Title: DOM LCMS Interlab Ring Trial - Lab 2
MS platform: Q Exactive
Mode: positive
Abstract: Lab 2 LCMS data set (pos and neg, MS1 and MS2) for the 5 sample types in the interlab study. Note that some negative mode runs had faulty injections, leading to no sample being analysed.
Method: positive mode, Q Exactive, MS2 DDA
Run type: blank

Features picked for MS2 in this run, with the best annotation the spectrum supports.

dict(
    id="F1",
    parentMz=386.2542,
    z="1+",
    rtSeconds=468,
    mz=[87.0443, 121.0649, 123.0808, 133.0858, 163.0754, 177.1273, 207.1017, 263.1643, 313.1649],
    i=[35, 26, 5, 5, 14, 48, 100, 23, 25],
    ann=["C4H7O2+", "C8H9O+", "", "C6H13O3+", "C10H11O2+", "C12H17O+", "C12H15O3+ loss of C8H21NO3", "", "C16H25O6+ loss of C4H11N"]
)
The ion is C20H36NO6+. Likely class: Benzene and substituted derivatives.

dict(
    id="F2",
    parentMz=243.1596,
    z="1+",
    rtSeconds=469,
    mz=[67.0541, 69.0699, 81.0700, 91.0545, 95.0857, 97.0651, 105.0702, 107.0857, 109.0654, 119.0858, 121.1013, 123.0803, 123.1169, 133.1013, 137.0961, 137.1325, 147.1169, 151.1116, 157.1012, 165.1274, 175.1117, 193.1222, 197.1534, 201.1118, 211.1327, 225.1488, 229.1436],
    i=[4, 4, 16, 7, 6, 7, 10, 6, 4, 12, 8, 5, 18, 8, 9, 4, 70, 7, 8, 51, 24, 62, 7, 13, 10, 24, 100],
    ann=["C5H7+ loss of C8H16O4", "C5H9+ loss of C8H14O4", "C6H9+ loss of C7H14O4", "C7H7+ loss of C6H16O4", "C7H11+ loss of C6H12O4", "C6H9O+ loss of C7H14O3", "C8H9+ loss of C5H14O4", "C8H11+ loss of C5H12O4", "C7H9O+ loss of C6H14O3", "C9H11+ loss of C4H12O4", "", "", "C9H15+ loss of C4H8O4", "C10H13+ loss of C3H10O4", "", "C10H17+ loss of C3H6O4", "C11H15+ loss of C2H8O4", "C10H15O+ loss of C3H8O3", "C12H13+ loss of CH10O4", "C11H17O+ loss of C2H6O3", "C12H15O+ loss of CH8O3", "C12H17O2+ loss of CH6O2", "C12H21O2+ loss of CH2O2", "C10H17O4+ loss of C3H6", "C12H19O3+ loss of CH4O", "C13H21O3+ loss of H2O", "C12H21O4+ loss of CH2"]
)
The ion is C13H23O4+.

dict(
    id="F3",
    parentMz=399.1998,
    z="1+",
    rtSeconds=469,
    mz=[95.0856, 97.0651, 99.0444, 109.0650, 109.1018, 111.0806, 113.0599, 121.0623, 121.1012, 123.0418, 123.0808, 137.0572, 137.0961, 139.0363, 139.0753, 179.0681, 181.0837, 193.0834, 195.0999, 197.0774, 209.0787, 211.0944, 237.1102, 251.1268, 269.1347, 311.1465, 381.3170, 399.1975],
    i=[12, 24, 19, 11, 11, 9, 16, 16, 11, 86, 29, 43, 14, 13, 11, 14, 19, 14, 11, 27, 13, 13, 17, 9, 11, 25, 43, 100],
    ann=["C7H11+", "C6H9O+", "C5H7O2+", "C7H9O+", "C8H13+", "C7H11O+", "C6H9O2+", "C6H10NaO+", "", "C5H8NaO2+", "", "C6H10NaO2+", "", "C5H8NaO3+", "C8H11O2+", "C8H12NaO3+", "C8H14NaO3+", "C9H14NaO3+", "C9H16NaO3+", "", "C9H14NaO4+ loss of C9H18O4", "C9H16NaO4+ loss of C9H16O4", "C11H18NaO4+ loss of C7H14O4", "C12H20NaO4+ loss of C6H12O4", "", "C14H24NaO6+ loss of C4H8O2", "", "C18H32NaO8+ precursor"]
)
Likely formula C18H32O8 ([M+Na]+, ion C18H32NaO8+).

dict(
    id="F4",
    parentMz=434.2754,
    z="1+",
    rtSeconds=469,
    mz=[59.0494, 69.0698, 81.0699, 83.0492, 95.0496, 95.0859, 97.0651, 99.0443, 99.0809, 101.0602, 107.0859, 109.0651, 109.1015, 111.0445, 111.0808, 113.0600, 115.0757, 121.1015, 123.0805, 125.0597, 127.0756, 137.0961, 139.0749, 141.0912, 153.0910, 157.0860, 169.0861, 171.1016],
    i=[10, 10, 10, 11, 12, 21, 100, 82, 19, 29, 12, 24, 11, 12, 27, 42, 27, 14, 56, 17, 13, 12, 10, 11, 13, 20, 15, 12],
    ann=["C3H7O+", "C5H9+", "C6H9+", "C5H7O+", "C6H7O+", "C7H11+", "C6H9O+", "C5H7O2+", "C6H11O+", "C5H9O2+", "C8H11+", "C7H9O+", "C8H13+", "C6H7O2+", "C7H11O+", "C6H9O2+", "C6H11O2+", "", "", "C7H9O2+", "C7H11O2+", "", "C8H11O2+", "C8H13O2+", "C9H13O2+", "C8H13O3+", "C9H13O3+", "C9H15O3+"]
)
Tentative composition C21H40NO8+.

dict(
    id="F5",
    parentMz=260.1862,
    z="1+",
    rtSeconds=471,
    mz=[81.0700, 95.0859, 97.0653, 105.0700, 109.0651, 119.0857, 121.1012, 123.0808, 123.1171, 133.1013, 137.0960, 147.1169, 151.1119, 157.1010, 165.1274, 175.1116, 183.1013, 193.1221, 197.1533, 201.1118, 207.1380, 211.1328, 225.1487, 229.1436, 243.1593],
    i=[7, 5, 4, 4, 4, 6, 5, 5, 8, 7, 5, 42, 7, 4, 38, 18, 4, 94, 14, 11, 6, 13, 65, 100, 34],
    ann=["C6H9+ loss of C7H17NO4", "C7H11+ loss of C6H15NO4", "C6H9O+ loss of C7H17NO3", "C8H9+ loss of C5H17NO4", "C7H9O+ loss of C6H17NO3", "C9H11+ loss of C4H15NO4", "", "", "C9H15+ loss of C4H11NO4", "C10H13+ loss of C3H13NO4", "", "C11H15+ loss of C2H11NO4", "C10H15O+ loss of C3H11NO3", "C12H13+ loss of CH13NO4", "C11H17O+ loss of C2H9NO3", "C12H15O+ loss of CH11NO3", "C10H15O3+ loss of C3H11NO", "C12H17O2+ loss of CH9NO2", "C12H21O2+ loss of CH5NO2", "C10H17O4+ loss of C3H9N", "C13H19O2+ loss of 2 H2O + NH3", "C12H19O3+ loss of CH7NO", "C13H21O3+ loss of H2O + NH3", "C12H21O4+ loss of CH5N", "C13H23O4+ loss of NH3"]
)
The ion is C13H26NO4+.
